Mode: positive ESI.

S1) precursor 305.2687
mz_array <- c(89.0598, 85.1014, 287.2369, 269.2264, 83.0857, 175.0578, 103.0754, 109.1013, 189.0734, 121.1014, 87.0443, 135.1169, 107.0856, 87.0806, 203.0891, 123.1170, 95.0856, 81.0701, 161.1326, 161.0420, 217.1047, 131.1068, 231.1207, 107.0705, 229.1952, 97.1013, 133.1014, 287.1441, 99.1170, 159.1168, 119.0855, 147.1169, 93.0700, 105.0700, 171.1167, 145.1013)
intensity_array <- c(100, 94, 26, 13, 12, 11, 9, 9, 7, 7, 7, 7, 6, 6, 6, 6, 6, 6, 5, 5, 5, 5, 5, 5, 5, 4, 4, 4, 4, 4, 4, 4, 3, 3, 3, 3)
assignment <- c(NA, "C6H13+", NA, NA, "C6H11+", NA, "C5H11O2+", "C8H13+", NA, "C9H13+", "C4H7O2+", "C10H15+", "C8H11+", "C5H11O+", NA, "C9H15+", "C7H11+", "C6H9+", "C12H17+", NA, NA, "C7H15O2+", NA, "C4H11O3+", NA, "C7H13+", "C10H13+", NA, NA, NA, NA, NA, NA, NA, NA, NA)
Result: C17H37O4+; most likely C17H36O4 as [M+H]+. No structure assigned. Likely class: Organooxygen compounds. It comes off at 10.8 min.
Chance of each structure for C17H36O4 [M+H]+: CCCCCCCCCCOCCOCCOCC(C)O (in silico), p=17%; CCCCCCCCCCOCCOCCOCCCO (in silico), p=3%; other, p=80%

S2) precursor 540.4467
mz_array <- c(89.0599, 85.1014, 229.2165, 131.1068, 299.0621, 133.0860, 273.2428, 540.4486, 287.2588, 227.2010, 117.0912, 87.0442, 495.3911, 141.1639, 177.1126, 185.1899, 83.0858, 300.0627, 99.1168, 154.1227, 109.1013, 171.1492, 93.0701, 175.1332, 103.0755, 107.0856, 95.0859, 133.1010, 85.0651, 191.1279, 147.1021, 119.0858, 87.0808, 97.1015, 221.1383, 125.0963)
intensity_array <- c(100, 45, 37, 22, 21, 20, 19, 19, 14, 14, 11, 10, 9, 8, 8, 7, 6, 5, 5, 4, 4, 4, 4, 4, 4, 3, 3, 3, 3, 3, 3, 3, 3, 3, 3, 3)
assignment <- c(NA, "C6H13+", "C14H29O2+", "C7H15O2+", NA, NA, "C16H33O3+", "C28H62NO8+ precursor", "C17H35O3+", "C14H27O2+", "C6H13O2+", "C4H7O2+", "C26H55O8+ (C2H7N lost)", "C10H21+", NA, "C12H25O+", "C6H11+", NA, "C7H15+", NA, NA, NA, NA, NA, NA, NA, NA, NA, NA, NA, NA, NA, NA, NA, NA, NA)
Result: C28H62NO8+; most likely C28H58O8 as [M+NH4]+. No structure assigned. Likely class: Organooxygen compounds. It comes off at 10.8 min.

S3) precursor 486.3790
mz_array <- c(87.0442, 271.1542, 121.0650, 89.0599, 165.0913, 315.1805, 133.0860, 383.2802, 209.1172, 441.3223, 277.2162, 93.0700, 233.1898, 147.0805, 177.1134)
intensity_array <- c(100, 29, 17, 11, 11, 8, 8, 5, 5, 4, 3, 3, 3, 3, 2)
assignment <- c("C4H7O2+", "C14H23O5+", "C8H9O+", NA, "C10H13O2+", "C16H27O6+", NA, "C22H39O5+", "C12H17O3+", NA, NA, NA, NA, NA, NA)
Result: C27H52NO6+; most likely C27H48O6 as [M+NH4]+. No structure assigned. It comes off at 10.9 min.

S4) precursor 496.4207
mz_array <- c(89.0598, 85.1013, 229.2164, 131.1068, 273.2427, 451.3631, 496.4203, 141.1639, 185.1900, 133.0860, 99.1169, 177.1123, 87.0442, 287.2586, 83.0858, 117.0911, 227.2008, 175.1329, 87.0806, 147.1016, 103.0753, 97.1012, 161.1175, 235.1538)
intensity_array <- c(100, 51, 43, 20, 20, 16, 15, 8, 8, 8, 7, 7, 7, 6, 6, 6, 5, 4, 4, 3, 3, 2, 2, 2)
assignment <- c(NA, "C6H13+", "C14H29O2+", "C7H15O2+", NA, "C24H51O7+ (C2H7N lost)", "C26H58NO7+ precursor", "C10H21+", "C12H25O+", NA, "C7H15+", NA, "C4H7O2+", NA, "C6H11+", "C6H13O2+", "C14H27O2+", "C9H19O3+", NA, NA, NA, NA, NA, NA)
Result: C26H58NO7+; most likely C26H54O7 as [M+NH4]+. No structure assigned. Likely class: Organooxygen compounds. It comes off at 10.9 min.

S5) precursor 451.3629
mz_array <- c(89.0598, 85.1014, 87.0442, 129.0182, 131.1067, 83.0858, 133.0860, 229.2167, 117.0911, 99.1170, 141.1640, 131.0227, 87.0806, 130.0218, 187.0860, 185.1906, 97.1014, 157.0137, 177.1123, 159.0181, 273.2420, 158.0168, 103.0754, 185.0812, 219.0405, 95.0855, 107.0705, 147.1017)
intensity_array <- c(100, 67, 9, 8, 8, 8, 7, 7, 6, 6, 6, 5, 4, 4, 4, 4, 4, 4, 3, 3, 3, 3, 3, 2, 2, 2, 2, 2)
assignment <- c(NA, "C6H13+", "C4H7O2+", "C5H5O4+", "C7H15O2+", "C6H11+", NA, "C14H29O2+", "C6H13O2+", "C7H15+", "C10H21+", NA, "C5H11O+", NA, NA, NA, NA, NA, NA, NA, NA, NA, NA, NA, NA, NA, NA, NA)
Result: C24H51O7+; most likely C24H50O7 as [M+H]+. No structure assigned. Likely class: Organooxygen compounds. It comes off at 10.9 min.

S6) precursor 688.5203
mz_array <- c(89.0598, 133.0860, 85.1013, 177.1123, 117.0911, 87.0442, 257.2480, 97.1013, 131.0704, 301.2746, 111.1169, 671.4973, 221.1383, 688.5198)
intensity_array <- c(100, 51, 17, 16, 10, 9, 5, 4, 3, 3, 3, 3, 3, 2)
assignment <- c("C4H9O2+", "C6H13O3+", "C6H13+", "C8H17O4+", "C6H13O2+", "C4H7O2+", "C16H33O2+", "C7H13+", "C6H11O3+", "C18H37O3+", "C8H15+", NA, "C10H21O5+", "C34H74NO12+ precursor")
Result: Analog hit: Polidocanol | CCCCCCCCCCCCOCCOCCOCCOCCOCCOCCOCCOCCOCCO | [M+NH4]+ | delta +88.0524 | +C4H8O2. Ion C34H74NO12+, neutral C34H70O12. Treat the relationship as a lead only. It comes off at 10.9 min.

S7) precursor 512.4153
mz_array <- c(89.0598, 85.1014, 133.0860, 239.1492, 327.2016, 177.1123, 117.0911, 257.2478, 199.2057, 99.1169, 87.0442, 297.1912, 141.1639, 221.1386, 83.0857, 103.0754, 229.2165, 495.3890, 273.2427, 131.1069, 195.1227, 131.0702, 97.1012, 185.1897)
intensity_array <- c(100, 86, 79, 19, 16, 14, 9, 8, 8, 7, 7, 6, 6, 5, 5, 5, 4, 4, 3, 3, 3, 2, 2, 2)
assignment <- c("C4H9O2+", "C6H13+", "C6H13O3+", "C10H23O6+", "C14H31O8+", "C8H17O4+", "C6H13O2+", "C16H33O2+", "C13H27O+", "C7H15+", "C4H7O2+", "C13H29O7+", "C10H21+", "C10H21O5+", "C6H11+", "C5H11O2+", "C14H29O2+", "C26H55O8+ (NH3 lost)", NA, NA, NA, NA, NA, NA)
Result: C26H58NO8+; most likely C26H54O8 as [M+NH4]+. No structure assigned. It comes off at 10.9 min.
Chance of each structure for C26H54O8 [M+NH4]+: CCCCCCCCCCOCC(C)OCC(C)OCCOCCOCCOCCOCCO (in silico), p=19%; Dodecylheptaglycol, CCCCCCCCCCCCOCCOCCOCCOCCOCCOCCOCCO, p=3%; other, p=78%

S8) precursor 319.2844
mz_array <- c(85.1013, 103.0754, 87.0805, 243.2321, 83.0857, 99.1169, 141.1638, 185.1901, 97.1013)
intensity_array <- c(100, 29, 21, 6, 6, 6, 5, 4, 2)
assignment <- c("C6H13+", "C5H11O2+", "C5H11O+", "C15H31O2+ (C3H8O2 lost)", "C6H11+", "C7H15+", "C10H21+", NA, NA)
Result: Ion formula C18H39O4+; adduct and structure open. Likely class: Organooxygen compounds. It comes off at 11.0 min.

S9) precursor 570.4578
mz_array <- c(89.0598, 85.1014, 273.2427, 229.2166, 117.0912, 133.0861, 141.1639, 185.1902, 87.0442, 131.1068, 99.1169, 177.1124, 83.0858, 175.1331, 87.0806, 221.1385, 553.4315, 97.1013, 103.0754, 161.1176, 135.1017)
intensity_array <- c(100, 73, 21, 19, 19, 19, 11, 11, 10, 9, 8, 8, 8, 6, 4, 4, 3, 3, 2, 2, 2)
assignment <- c("C4H9O2+", "C6H13+", "C16H33O3+", "C14H29O2+", "C6H13O2+", "C6H13O3+", "C10H21+", "C12H25O+", "C4H7O2+", "C7H15O2+", "C7H15+", "C8H17O4+", "C6H11+", "C9H19O3+", "C5H11O+", NA, NA, NA, NA, NA, NA)
Result: C29H64NO9+; most likely C29H60O9 as [M+NH4]+. No structure assigned. It comes off at 11.0 min.

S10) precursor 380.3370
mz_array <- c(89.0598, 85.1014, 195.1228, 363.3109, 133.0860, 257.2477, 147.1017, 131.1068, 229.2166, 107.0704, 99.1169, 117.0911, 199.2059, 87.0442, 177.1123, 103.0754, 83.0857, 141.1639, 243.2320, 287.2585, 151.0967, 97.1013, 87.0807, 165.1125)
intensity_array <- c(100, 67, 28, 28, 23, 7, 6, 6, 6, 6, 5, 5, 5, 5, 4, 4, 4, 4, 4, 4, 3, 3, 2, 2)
assignment <- c(NA, "C6H13+", "C8H19O5+", "C20H43O5+ (NH3 lost)", NA, NA, "C7H15O3+", "C7H15O2+", NA, "C4H11O3+", "C7H15+", "C6H13O2+", "C13H27O+", "C4H7O2+", NA, "C5H11O2+", "C6H11+", "C10H21+", NA, NA, NA, NA, NA, NA)
Result: 3,6,9,12-Tetraoxatetracosan-1-ol, CCCCCCCCCCCCOCCOCCOCCOCCO or a close isomer (C20H42O5, [M+NH4]+). Likely class: Organooxygen compounds. It comes off at 11.0 min.
Chance of each structure for C20H42O5 [M+NH4]+: 3,6,9,12-Tetraoxatetracosan-1-ol, CCCCCCCCCCCCOCCOCCOCCOCCO, p=32%; CCCCCCCCCCOCCOCCOCC(C)OCC(C)O (in silico), p=7%; other, p=61%

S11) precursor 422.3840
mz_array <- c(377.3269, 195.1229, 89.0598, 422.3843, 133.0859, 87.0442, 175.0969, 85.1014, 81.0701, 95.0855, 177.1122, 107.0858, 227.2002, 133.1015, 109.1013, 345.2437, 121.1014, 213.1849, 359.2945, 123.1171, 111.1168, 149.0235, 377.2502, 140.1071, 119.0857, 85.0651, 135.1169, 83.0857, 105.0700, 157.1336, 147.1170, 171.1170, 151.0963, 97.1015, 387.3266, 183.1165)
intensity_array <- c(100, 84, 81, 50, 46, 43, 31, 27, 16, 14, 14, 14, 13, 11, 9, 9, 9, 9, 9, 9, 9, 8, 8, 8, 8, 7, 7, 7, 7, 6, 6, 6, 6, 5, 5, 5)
assignment <- c("C21H45O5+ (C2H7N lost)", "C8H19O5+", NA, "C23H52NO5+ precursor", NA, "C4H7O2+", "C8H15O4+", "C6H13+", "C6H9+", "C7H11+", NA, "C8H11+", "C14H27O2+", "C10H13+", "C8H13+", NA, "C9H13+", "C13H25O2+", NA, "C9H15+", "C8H15+", NA, NA, NA, "C9H11+", "C5H9O+", "C10H15+", "C6H11+", "C8H9+", NA, "C11H15+", NA, "C6H15O4+", "C7H13+", NA, NA)
Result: C23H52NO5+; most likely C23H48O5 as [M+NH4]+. No structure assigned. It comes off at 11.0 min.
Chance of each structure for C23H48O5 [M+NH4]+: 2-[2-[2-(2-pentadecoxyethoxy)ethoxy]ethoxy]ethanol, CCCCCCCCCCCCCCCOCCOCCOCCOCCO, p=45%; CCCCCCCCCCCC(C)CCOCCOCCOCCOCCO (in silico), p=3%; other, p=52%

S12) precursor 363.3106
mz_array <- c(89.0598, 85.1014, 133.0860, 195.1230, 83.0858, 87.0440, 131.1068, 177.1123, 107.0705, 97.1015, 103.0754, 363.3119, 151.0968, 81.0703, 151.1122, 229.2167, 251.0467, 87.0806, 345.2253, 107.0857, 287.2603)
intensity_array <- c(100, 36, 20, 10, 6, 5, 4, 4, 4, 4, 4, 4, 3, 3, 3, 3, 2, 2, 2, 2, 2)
assignment <- c(NA, "C6H13+", NA, "C8H19O5+", "C6H11+", "C4H7O2+", "C7H15O2+", NA, NA, NA, NA, "C20H43O5+ precursor", NA, NA, NA, NA, NA, NA, NA, NA, NA)
Result: Ion formula C20H43O5+; adduct and structure open. Likely class: Organooxygen compounds. It comes off at 11.0 min.

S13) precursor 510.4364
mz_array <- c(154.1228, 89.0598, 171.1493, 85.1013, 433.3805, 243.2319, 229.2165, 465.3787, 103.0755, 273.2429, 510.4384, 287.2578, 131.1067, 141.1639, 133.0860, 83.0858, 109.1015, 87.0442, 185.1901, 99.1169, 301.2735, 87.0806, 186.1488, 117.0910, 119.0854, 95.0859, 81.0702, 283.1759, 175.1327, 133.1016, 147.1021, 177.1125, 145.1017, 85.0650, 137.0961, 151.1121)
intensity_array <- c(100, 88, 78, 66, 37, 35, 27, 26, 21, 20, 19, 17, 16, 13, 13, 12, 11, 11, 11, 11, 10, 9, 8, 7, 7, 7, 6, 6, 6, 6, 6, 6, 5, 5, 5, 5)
assignment <- c("C9H16NO+", NA, NA, "C6H13+", NA, "C15H31O2+", "C14H29O2+", "C25H53O7+ (C2H7N lost)", "C5H11O2+", "C16H33O3+", "C27H60NO7+ precursor", NA, "C7H15O2+", "C10H21+", NA, "C6H11+", "C8H13+", "C4H7O2+", "C12H25O+", "C7H15+", NA, "C5H11O+", "C10H20NO2+", "C6H13O2+", "C9H11+", "C7H11+", "C6H9+", "C12H27O7+", "C9H19O3+", "C10H13+", "C7H15O3+", NA, "C11H13+", "C5H9O+", "C9H13O+", "C10H15O+")
Result: Ion formula C27H60NO7+; adduct and structure open. It comes off at 11.1 min.

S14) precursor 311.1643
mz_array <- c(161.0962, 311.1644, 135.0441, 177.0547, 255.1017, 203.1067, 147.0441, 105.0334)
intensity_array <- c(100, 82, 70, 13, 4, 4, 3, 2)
assignment <- c("C11H13O+ from *C(=O)c1ccc(C(C)(C)C)cc1", "C20H23O3+ precursor", "C8H7O2+ methylenedioxybenzyl or methoxybenzoyl", "C10H9O3+ from *C(=O)CC(=O)c1ccc(OC)cc1", "C16H15O3+ from *c1ccc(C(=O)CC(=O)c2ccc(OC)cc2)cc1", "C13H15O2+ from *C(=O)CC(=O)c1ccc(C(C)(C)C)cc1", "C9H7O2+", "C7H5O+ benzoyl")
Result: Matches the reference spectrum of Avobenzone. Formula C20H22O3, ion [M+H]+, structure COc1ccc(C(=O)CC(=O)c2ccc(C(C)(C)C)cc2)cc1. Class: Phenylpropanoids and polyketides > Linear 1,3-diarylpropanoids. It comes off at 11.1 min.

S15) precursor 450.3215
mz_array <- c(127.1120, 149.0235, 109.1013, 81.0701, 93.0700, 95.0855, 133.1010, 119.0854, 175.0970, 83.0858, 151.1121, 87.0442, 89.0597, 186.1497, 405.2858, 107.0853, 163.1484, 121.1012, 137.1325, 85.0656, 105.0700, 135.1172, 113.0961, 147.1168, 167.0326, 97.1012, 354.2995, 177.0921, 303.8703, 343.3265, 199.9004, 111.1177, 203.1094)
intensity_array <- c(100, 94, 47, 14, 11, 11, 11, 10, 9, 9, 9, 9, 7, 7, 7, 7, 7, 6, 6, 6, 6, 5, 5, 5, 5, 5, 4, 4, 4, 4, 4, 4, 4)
assignment <- c("C8H15O+", "C8H5O3+", "C8H13+", "C6H9+", "C7H9+", "C7H11+", "C10H13+", "C9H11+", "C8H15O4+", "C6H11+", "C10H15O+", "C4H7O2+", NA, "C10H20NO2+", NA, "C8H11+", "C12H19+", "C9H13+", "C10H17+", "C5H9O+", "C8H9+", "C10H15+", "C7H13O+", "C11H15+", NA, "C7H13+", "C21H40NO3+ (C5H4O2 lost)", "C11H13O2+", NA, NA, NA, NA, NA)
Result: Ion formula probably C26H44NO5+. It comes off at 11.1 min.

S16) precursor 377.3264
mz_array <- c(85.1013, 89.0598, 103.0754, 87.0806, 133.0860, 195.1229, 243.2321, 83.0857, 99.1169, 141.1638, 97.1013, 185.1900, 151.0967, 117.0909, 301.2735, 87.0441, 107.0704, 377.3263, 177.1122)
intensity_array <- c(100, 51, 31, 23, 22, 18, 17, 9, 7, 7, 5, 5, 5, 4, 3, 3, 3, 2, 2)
assignment <- c("C6H13+", NA, "C5H11O2+", "C5H11O+", NA, "C8H19O5+", "C15H31O2+", "C6H11+", "C7H15+", "C10H21+", "C7H13+", "C12H25O+", "C6H15O4+", NA, NA, NA, NA, "C21H45O5+ precursor", NA)
Result: C21H45O5+; most likely C21H44O5 as [M+H]+. No structure assigned. Likely class: Organooxygen compounds. It comes off at 11.1 min.

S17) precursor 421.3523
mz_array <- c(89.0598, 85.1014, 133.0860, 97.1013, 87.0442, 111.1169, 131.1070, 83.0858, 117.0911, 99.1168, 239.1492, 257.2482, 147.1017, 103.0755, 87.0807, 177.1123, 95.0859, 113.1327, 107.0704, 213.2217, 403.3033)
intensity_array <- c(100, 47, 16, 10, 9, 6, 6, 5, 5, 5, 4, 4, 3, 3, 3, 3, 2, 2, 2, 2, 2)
assignment <- c(NA, "C6H13+", NA, "C7H13+", "C4H7O2+", "C8H15+", "C7H15O2+", "C6H11+", "C6H13O2+", "C7H15+", "C10H23O6+", NA, "C7H15O3+", "C5H11O2+", "C5H11O+", NA, NA, "C8H17+", NA, NA, NA)
Result: Level 3: related to the [M+H]+ ion of Laureth-5, CCCCCCCCCCCCOCCOCCOCCOCCOCCO, with +CH2 (+14.0157 Da). Ion C23H49O6+, neutral C23H48O6. The formula is firmer than the structure. It comes off at 11.2 min.

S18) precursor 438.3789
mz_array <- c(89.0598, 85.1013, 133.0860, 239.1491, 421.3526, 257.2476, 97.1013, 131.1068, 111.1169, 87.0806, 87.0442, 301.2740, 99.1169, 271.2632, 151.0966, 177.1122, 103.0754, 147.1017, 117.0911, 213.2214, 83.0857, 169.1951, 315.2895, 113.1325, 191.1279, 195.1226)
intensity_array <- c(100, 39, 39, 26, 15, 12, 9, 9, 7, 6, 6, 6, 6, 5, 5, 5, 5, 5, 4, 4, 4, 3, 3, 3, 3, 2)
assignment <- c(NA, "C6H13+", NA, "C10H23O6+", "C23H49O6+ (NH3 lost)", NA, "C7H13+", "C7H15O2+", "C8H15+", "C5H11O+", "C4H7O2+", NA, "C7H15+", NA, "C6H15O4+", NA, "C5H11O2+", "C7H15O3+", "C6H13O2+", "C14H29O+", NA, NA, NA, NA, NA, NA)
Result: C23H52NO6+; most likely C23H48O6 as [M+NH4]+. No structure assigned. Likely class: Organooxygen compounds. It comes off at 11.2 min.
Chance of each structure for C23H48O6 [M+NH4]+: 2-[2-[2-[2-(2-tridecoxyethoxy)ethoxy]ethoxy]ethoxy]ethanol, CCCCCCCCCCCCCOCCOCCOCCOCCOCCO, p=30%; other, p=70%

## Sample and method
Source given for the study: environmental samples
Acquired on: Q Exactive
Study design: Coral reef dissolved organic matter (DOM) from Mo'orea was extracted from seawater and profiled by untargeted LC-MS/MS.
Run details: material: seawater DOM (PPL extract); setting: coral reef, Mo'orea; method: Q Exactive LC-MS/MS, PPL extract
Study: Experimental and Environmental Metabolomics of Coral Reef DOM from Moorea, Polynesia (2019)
